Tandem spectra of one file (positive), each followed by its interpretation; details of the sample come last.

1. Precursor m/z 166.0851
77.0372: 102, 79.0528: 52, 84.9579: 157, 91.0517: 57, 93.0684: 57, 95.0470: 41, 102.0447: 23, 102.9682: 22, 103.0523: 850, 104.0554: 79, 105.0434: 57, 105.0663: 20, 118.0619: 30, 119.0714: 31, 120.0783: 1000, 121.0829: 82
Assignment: [M+H]+ of Phenylalanine (C9H11NO2); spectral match. NC(Cc1ccccc1)C(=O)O. Eluted at 0.5 min.
Fragment ions: 79.0528 = C6H7+ | 93.0684 = C7H9+ | 95.0470 = C6H7O+ | 103.0523 = C8H7+ | 120.0783 = C8H10N+ phenylalanine immonium

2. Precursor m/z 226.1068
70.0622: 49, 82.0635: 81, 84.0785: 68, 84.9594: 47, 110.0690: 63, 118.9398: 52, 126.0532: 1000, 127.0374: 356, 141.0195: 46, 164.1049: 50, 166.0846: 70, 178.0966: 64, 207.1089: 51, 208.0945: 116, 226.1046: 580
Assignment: Likely formula C11H15NO4 ([M+H]+, ion C11H16NO4+). Confidence 0.92. Eluted at 0.8 min.
Possible structures for C11H15NO4 [M+H]+ (probability): 5-(3-hydroxy-2-methyl-4-oxo-1-pyridinyl)pentanoic acid, Cc1c(O)c(=O)ccn1CCCCC(=O)O (22%) | something else (78%)
Fragment ions: 82.0635 = C5H8N+ | 126.0532 = C6H8NO2+ | 127.0374 = C6H7O3+ | 164.1049 = C10H14NO+ | 166.0846 = C9H12NO2+ | 208.0945 = C11H14NO3+ | 226.1046 = precursor

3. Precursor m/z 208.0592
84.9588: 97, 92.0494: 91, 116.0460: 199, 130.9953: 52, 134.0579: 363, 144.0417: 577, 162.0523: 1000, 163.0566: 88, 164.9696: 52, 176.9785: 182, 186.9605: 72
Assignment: Likely formula C10H9NO4 ([M+H]+, ion C10H10NO4+). Likely class: Indoles and derivatives. Confidence 0.97. Eluted at 1.6 min.
Possible structures for C10H9NO4 [M+H]+ (probability): 2-(7-hydroxy-2-oxo-1,3-dihydroindol-3-yl)acetic acid, O=C(O)CC1C(=O)Nc2c(O)cccc21 (14%) | 2-(6-hydroxy-2-oxo-1,3-dihydroindol-3-yl)acetic acid, O=C(O)CC1C(=O)Nc2cc(O)ccc21 (5%) | 2-(5-hydroxy-2-oxo-1,3-dihydroindol-3-yl)acetic acid, O=C(O)CC1C(=O)Nc2ccc(O)cc21 (in silico) (3%) | something else (78%)
Fragment ions: 92.0494 = C6H6N+ | 134.0579 = C8H8NO+ | 144.0417 = C9H6NO+ | 162.0523 = C9H8NO2+

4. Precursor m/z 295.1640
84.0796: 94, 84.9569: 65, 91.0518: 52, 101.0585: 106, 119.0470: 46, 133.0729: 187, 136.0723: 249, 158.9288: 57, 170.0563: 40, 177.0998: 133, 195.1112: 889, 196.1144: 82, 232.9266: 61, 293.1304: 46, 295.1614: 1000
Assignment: Composition C15H23N2O4+; not identified further. Confidence 1.00. Eluted at 2.2 min.
Fragment ions: 84.0796 = C5H10N+ | 101.0585 = C5H9O2+ | 119.0470 = C8H7O+ | 177.0998 = C10H13N2O+ | 195.1112 = C10H15N2O2+ | 295.1614 = precursor

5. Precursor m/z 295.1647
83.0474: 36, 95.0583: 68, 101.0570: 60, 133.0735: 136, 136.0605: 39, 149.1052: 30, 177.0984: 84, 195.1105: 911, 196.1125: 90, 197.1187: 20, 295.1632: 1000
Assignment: Composition C15H23N2O4+; not identified further. Confidence 1.00. Eluted at 2.4 min.
Fragment ions: 95.0583 = C5H7N2+ | 133.0735 = C8H9N2+ | 195.1105 = C10H15N2O2+ | 295.1632 = precursor

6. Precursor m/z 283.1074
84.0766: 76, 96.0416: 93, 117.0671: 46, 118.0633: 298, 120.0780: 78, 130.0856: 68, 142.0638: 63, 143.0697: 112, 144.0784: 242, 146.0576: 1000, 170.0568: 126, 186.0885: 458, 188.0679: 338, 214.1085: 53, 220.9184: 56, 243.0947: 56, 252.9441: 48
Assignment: Composition C16H15N2O3+; not identified further. Confidence 0.94. Eluted at 2.5 min.
Possible structures for C16H15N2O3 [M]+ (probability): O=C(O)C(Cc1c[nH]c2ccccc12)[n+]1cccc(O)c1 (in silico) (23%) | something else (77%)
Fragment ions: 118.0633 = C8H8N+ | 142.0638 = C10H8N+ | 144.0784 = C10H10N+ | 146.0576 = C9H8NO+ | 170.0568 = C11H8NO+ | 186.0885 = C12H12NO+ | 188.0679 = C11H10NO2+

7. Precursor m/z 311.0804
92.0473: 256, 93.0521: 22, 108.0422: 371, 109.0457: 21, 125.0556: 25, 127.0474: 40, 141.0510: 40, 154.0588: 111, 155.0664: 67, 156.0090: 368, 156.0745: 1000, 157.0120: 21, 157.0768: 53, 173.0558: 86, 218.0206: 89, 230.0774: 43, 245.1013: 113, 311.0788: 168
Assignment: [M+H]+, C12H14N4O4S, COc1cc(NS(=O)(=O)c2ccc(N)cc2)nc(OC)n1, Sulfadimethoxine [level 2] Could also be Sulfadoxine (COc1ncnc(NS(=O)(=O)c2ccc(N)cc2)c1OC). Compound class: Benzenoids / Benzene and substituted derivatives. Eluted at 3.9 min.
Fragment ions: 92.0473 = C6H6N+ | 108.0422 = C6H6NO+ | 154.0588 = C6H8N3O2+ | 156.0090 = C6H6NO2S+ | 156.0745 = C6H10N3O2+ | 218.0206 = C6H8N3O4S+ | 245.1013 = C12H13N4O2+ | 311.0788 = precursor

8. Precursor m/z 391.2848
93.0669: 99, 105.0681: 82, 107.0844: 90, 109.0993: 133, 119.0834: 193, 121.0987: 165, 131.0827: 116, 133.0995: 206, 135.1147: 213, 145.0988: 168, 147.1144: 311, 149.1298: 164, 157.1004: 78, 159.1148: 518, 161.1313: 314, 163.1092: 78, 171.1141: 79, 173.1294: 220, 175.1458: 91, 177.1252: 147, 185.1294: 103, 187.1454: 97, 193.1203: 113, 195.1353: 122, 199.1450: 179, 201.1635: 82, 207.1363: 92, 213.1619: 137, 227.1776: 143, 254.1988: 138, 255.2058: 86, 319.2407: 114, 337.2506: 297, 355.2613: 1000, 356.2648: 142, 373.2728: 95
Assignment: Likely formula C24H38O4 ([M+H]+, ion C24H39O4+). Likely class: Steroids and steroid derivatives. Confidence 0.81. Eluted at 4.8 min.
Possible structures (probability): CC(CCC(=O)O)C1CCC2C3CC(=O)C4CC(O)CCC4(C)C3CCC12C as [M+H]+ (16%) | 3beta,7beta-Dihydroxychol-5-en-24-oic Acid, CC(CCC(=O)O)C1CCC2C3C(O)C=C4CC(O)CCC4(C)C3CCC12C as [M+H]+ (6%) | Muricholic acid, CC(CCC(=O)O)C1CCC2C3C(O)C(O)C4CC(O)CCC4(C)C3CCC12C as [M+H-H2O]+ (4%) | 12alpha-hydroxy-3-oxo-5beta-cholan-24-oate, CC(CCC(=O)O)C1CCC2C3CCC4CC(=O)CCC4(C)C3CC(O)C12C as [M+H]+ (4%) | something else (70%)
Fragment ions: 105.0681 = C8H9+ | 107.0844 = C8H11+ | 109.0993 = C8H13+ | 119.0834 = C9H11+ | 121.0987 = C9H13+ | 133.0995 = C10H13+ | 135.1147 = C10H15+ | 145.0988 = C11H13+ | 147.1144 = C11H15+ | 149.1298 = C11H17+ | 157.1004 = C12H13+ | 159.1148 = C12H15+ | 161.1313 = C12H17+ | 163.1092 = C11H15O+ | 171.1141 = C13H15+ | 173.1294 = C13H17+ | 175.1458 = C13H19+ | 177.1252 = C12H17O+ | 185.1294 = C14H17+ | 187.1454 = C14H19+ | 193.1203 = C12H17O2+ | 195.1353 = C12H19O2+ | 199.1450 = C15H19+ | 207.1363 = C13H19O2+ | 213.1619 = C16H21+ | 227.1776 = C17H23+ | 254.1988 = C19H26+• | 255.2058 = C19H27+ | 337.2506 = C24H33O+ | 355.2613 = C24H35O2+

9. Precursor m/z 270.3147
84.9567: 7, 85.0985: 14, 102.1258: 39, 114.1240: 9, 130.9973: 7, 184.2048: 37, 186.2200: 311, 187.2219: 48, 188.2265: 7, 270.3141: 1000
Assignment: Composition C18H40N+; not identified further. Likely class: Organonitrogen compounds. Confidence 1.00. Eluted at 6.1 min.
Fragment ions: 102.1258 = C6H16N+ | 184.2048 = C12H26N+ | 186.2200 = C12H28N+ | 270.3141 = precursor

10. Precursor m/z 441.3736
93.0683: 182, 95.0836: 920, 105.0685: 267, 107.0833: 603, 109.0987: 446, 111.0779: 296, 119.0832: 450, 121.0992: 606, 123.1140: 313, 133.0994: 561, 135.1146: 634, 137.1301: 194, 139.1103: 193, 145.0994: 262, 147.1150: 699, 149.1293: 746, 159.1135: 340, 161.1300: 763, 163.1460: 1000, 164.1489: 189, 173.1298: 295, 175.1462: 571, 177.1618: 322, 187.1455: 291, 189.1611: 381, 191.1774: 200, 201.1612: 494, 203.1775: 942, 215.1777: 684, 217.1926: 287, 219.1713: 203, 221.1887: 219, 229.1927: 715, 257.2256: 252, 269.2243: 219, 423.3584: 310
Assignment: Soyaspongenol C, C30H48O2, [M+H]+, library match (level 2). SMILES CC1(C)C=CC2(C)CCC3(C)C(=CCC4C5(C)CCC(O)C(C)(CO)C5CCC43C)C2C1 No standard was run, so an isomer is possible. Compound class: Lipids and lipid-like molecules / Prenol lipids. Eluted at 7.3 min.
Fragment ions: 93.0683 = C7H9+ | 95.0836 = C7H11+ | 105.0685 = C8H9+ | 107.0833 = C8H11+ | 109.0987 = C8H13+ | 119.0832 = C9H11+ | 121.0992 = C9H13+ | 133.0994 = C10H13+ | 135.1146 = C10H15+ | 137.1301 = C10H17+ | 145.0994 = C11H13+ | 147.1150 = C11H15+ | 161.1300 = C12H17+ | 163.1460 = C12H19+ | 173.1298 = C13H17+ | 175.1462 = C13H19+ | 177.1618 = C13H21+ | 187.1455 = C14H19+ | 189.1611 = C14H21+ | 191.1774 = C14H23+ | 201.1612 = C15H21+ | 203.1775 = C15H23+ | 215.1777 = C16H23+ | 217.1926 = C16H25+ | 219.1713 = C15H23O+ | 221.1887 = C15H25O+ | 229.1927 = C17H25+ | 269.2243 = C20H29+ | 423.3584 = C30H47O+

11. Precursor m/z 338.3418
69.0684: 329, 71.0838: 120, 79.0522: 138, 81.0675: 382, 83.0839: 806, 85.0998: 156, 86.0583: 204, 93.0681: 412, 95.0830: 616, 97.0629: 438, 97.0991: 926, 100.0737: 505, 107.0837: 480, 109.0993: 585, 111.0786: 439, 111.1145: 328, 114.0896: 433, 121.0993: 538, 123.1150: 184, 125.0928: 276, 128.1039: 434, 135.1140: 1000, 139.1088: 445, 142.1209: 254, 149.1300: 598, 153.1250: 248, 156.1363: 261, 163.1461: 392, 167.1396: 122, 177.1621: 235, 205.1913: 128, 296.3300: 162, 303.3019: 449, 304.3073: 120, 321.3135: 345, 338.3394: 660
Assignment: Composition C22H44NO+; not identified further. Likely class: Fatty Acyls. Confidence 1.00. Eluted at 9.2 min.
Fragment ions: 69.0684 = C5H9+ | 71.0838 = C5H11+ | 79.0522 = C6H7+ | 83.0839 = C6H11+ | 85.0998 = C6H13+ | 86.0583 = C4H8NO+ | 93.0681 = C7H9+ | 97.0629 = C6H9O+ | 97.0991 = C7H13+ | 100.0737 = C5H10NO+ | 107.0837 = C8H11+ | 109.0993 = C8H13+ | 111.0786 = C7H11O+ | 111.1145 = C8H15+ | 114.0896 = C6H12NO+ | 121.0993 = C9H13+ | 123.1150 = C9H15+ | 135.1140 = C10H15+ | 142.1209 = C8H16NO+ | 149.1300 = C11H17+ | 153.1250 = C10H17O+ | 156.1363 = C9H18NO+ | 163.1461 = C12H19+ | 177.1621 = C13H21+ | 303.3019 = C22H39+ | 321.3135 = C22H41O+ | 338.3394 = precursor

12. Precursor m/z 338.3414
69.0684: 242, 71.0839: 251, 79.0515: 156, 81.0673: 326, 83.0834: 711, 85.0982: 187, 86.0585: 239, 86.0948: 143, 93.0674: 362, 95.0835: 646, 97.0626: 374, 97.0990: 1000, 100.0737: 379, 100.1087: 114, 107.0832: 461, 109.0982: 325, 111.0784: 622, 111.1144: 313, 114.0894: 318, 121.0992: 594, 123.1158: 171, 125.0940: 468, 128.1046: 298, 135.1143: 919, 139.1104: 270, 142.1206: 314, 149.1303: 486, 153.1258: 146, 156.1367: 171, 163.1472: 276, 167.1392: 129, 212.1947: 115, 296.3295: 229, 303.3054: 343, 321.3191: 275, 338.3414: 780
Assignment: FA 22:1 amide, C22H43NO, [M+H]+ (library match). (fatty acid amide). Eluted at 10.3 min.
Fragment ions: 69.0684 = C5H9+ | 71.0839 = C5H11+ | 83.0834 = C6H11+ | 86.0585 = C4H8NO+ | 95.0835 = C7H11+ | 97.0626 = C6H9O+ | 97.0990 = C7H13+ | 100.0737 = C5H10NO+ | 107.0832 = C8H11+ | 111.0784 = C7H11O+ | 111.1144 = C8H15+ | 114.0894 = C6H12NO+ | 121.0992 = C9H13+ | 123.1158 = C9H15+ | 125.0940 = C8H13O+ | 128.1046 = C7H14NO+ | 135.1143 = C10H15+ | 139.1104 = C9H15O+ | 142.1206 = C8H16NO+ | 149.1303 = C11H17+ | 153.1258 = C10H17O+ | 156.1367 = C9H18NO+ | 163.1472 = C12H19+ | 338.3414 = precursor

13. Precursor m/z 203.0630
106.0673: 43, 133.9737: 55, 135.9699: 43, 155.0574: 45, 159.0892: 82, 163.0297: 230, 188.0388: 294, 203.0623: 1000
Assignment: Likely formula C11H10N2S ([M+H]+, ion C11H11N2S+). Confidence 0.82. Eluted at 12.1 min.
Fragment ions: 155.0574 = C10H7N2+ | 159.0892 = C10H11N2+ | 163.0297 = C8H7N2S+ | 188.0388 = C10H8N2S+• | 203.0623 = precursor

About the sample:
Species: Mus musculus
MS platform: maXis
Sample: material: feces; time: day 1 of C21; genotype: TH-Cre; treatment: activating DREADD virus with C21
Keywords: mouse, enteric nervous system
